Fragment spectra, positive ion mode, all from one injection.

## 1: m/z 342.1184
95.049 16 C6H7O+
173.096 15 C12H13O+
189.092 17 C12H13O2+
198.149 15
208.097 15 C11H14NO3+
218.081 16 C12H12NO3+
232.098 27 C13H14NO3+
233.081 16 C13H13O4+
236.091 16 C12H14NO4+
250.109 22
260.092 32 C14H14NO4+ (loss of CH6O4)
278.103 50 C14H16NO5+ (loss of CH2O2 + H2O)
279.087 19 C14H15O6+ (loss of CH5NO2)
296.114 31 C14H18NO6+ (loss of CH2O2)
306.098 51 C15H16NO6+ (loss of 2 H2O)
306.133 16
307.083 25
307.121 21
324.108 100 C15H18NO7+ (loss of H2O)
324.145 29
325.096 36
325.138 35
Assignment: Composition C15H20NO8+; not identified further. Retention 2.3 min.

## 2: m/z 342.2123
87.044 27 C4H7O2+
89.060 59 C4H9O2+
103.039 100 C4H7O3+
131.070 30 C6H11O3+
133.086 35 C6H13O3+
147.065 15 C6H11O4+
163.096 11 C7H15O4+
175.097 16 C8H15O4+
177.113 24 C8H17O4+
200.139 13
251.151 13 C14H21NO3+•
261.114 12
269.159 16 C11H25O7+ (loss of C3H7NO)
278.102 17
296.112 17
297.154 76 C12H25O8+ (loss of C2H7N)
306.098 16
307.120 16
324.109 34
324.145 18
325.093 12
325.135 22
Assignment: C14H32NO8+; most likely C14H28O8 as [M+NH4]+. No structure assigned. Retention 3.1 min.

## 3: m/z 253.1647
87.044 5 C4H7O2+
89.060 100 C4H9O2+
103.075 8 C5H11O2+
133.086 35 C6H13O3+
151.097 6 C6H15O4+
235.108 5
235.145 8
236.092 5
Assignment: C11H25O6+; most likely C11H24O6 as [M+H]+. No structure assigned. Likely class: Organooxygen compounds. Retention 3.1 min.

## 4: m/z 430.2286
87.044 4 C4H7O2+
89.060 6 C4H9O2+
103.039 43 C4H7O3+
103.075 8 C5H11O2+
117.055 100 C5H9O3+
133.086 4 C6H13O3+
147.065 5 C6H11O4+
161.081 9 C7H13O4+
303.123 4
331.118 6
349.128 9
367.139 6
377.123 7
377.161 5
395.131 11
413.144 5
430.228 5 C17H36NO11+ (precursor)
Assignment: C17H36NO11+; most likely C17H32O11 as [M+NH4]+. No structure assigned. Retention 4.5 min.
Chance of each structure for C17H32O11 [M+NH4]+: COC(=O)COCCOCCOCCOCCOCCOCCOCC(=O)O, p=44%; other, p=56%

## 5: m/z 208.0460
84.960 32
88.022 100 C3H6NS+
102.970 8
120.981 4
122.009 10 C3H8NS2+ (loss of C4H6O2)
125.986 4
143.997 13
Assignment: C7H14NO2S2+; most likely C7H13NO2S2 as [M+H]+. No structure assigned. Retention 7.6 min.
Chance of each structure for C7H13NO2S2 [M+H]+: methyl 3-(dimethylcarbamothioylsulfanyl)propanoate, COC(=O)CCSC(=S)N(C)C, p=28%; CC(CC(=O)O)SC(=S)N(C)C (in silico), p=7%; other, p=65%

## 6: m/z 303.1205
81.070 2 C6H9+
83.086 2 C6H11+
95.085 3 C7H11+
107.086 3 C8H11+
109.101 3 C8H13+
113.060 8 C6H9O2+
115.075 10 C6H11O2+
119.086 3 C9H11+
121.101 3 C9H13+
133.101 3 C10H13+
159.117 2 C12H15+
171.117 2 C13H15+
181.084 2 C8H14NaO3+
187.149 2
190.168 3
243.139 2
250.188 2
257.154 3
257.190 3
285.149 4
285.186 6
303.121 100 C15H20NaO5+ (precursor)
Assignment: C15H20NaO5+; most likely C15H20O5 as [M+Na]+. No structure assigned. Retention 9.6 min.

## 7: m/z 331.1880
81.070 9 C6H9+
83.086 5 C6H11+
95.086 11 C7H11+
97.101 5 C7H13+
101.060 23 C5H9O2+
107.086 6 C8H11+
109.101 8 C8H13+
111.044 19 C6H7O2+
121.102 7 C9H13+
129.055 24 C6H9O3+
135.117 9 C10H15+
147.065 21 C6H11O4+
147.117 7 C11H15+
149.132 7 C11H17+
201.112 25 C10H17O4+
236.209 6
245.228 5
264.204 54
275.126 91 C14H20NaO4+ (loss of C4H8)
300.225 8
313.249 6
331.188 100 C18H28NaO4+ (precursor)
Assignment: Composition C18H28NaO4+; not identified further. This ion alone may not settle the call. Retention 10.6 min.

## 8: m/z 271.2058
81.070 5 C6H9+
95.086 7 C7H11+
109.101 5 C8H13+
159.081 21 C11H11O+
173.096 8 C12H13O+ (loss of C7H14)
189.127 5 C13H17O+ (loss of C6H10)
215.143 100 C15H19O+ (loss of C4H8)
229.159 23 C16H21O+ (loss of C3H6)
257.211 7
271.206 52 C19H27O+ (precursor)
Assignment: Composition C19H27O+; not identified further. Retention 10.8 min.

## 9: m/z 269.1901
171.080 54 C12H11O+ (loss of C7H14)
187.189 5
213.128 100 C15H17O+ (loss of C4H8)
226.135 7
227.143 62 C16H19O+ (loss of C3H6)
228.232 7
269.190 87 C19H25O+ (precursor)
Assignment: Composition C19H25O+; not identified further. Retention 10.8 min.

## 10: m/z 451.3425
85.101 4 C6H13+
111.044 5 C6H7O2+
153.055 9 C8H9O3+
181.049 8 C9H9O4+
181.122 4 C11H17O2+
191.108 7 C12H15O2+
209.117 93 C12H17O3+
237.112 100 C13H17O4+
293.175 14 C17H25O4+
395.279 7 C23H39O5+ (loss of C4H8)
Assignment: Precursor ion composition C27H47O5+; no structure assigned. Retention 11.6 min.

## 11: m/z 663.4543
327.079 26 C18H16O4P+
383.141 45 C22H24O4P+
439.204 62 C26H32O4P+
495.267 100 C30H40O4P+
551.329 43 C34H48O4P+
607.391 27 C38H56O4P+ (loss of C4H8)
663.456 7 C42H64O4P+ (precursor)
Assignment: Composition C42H64O4P+; not identified further. Retention 13.0 min.

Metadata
Source given for the study: environmental samples
Instrument: Q Exactive
Sample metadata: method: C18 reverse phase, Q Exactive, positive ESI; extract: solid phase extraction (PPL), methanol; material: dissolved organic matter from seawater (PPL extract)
Study: Lab ETNP 2017 and 2018
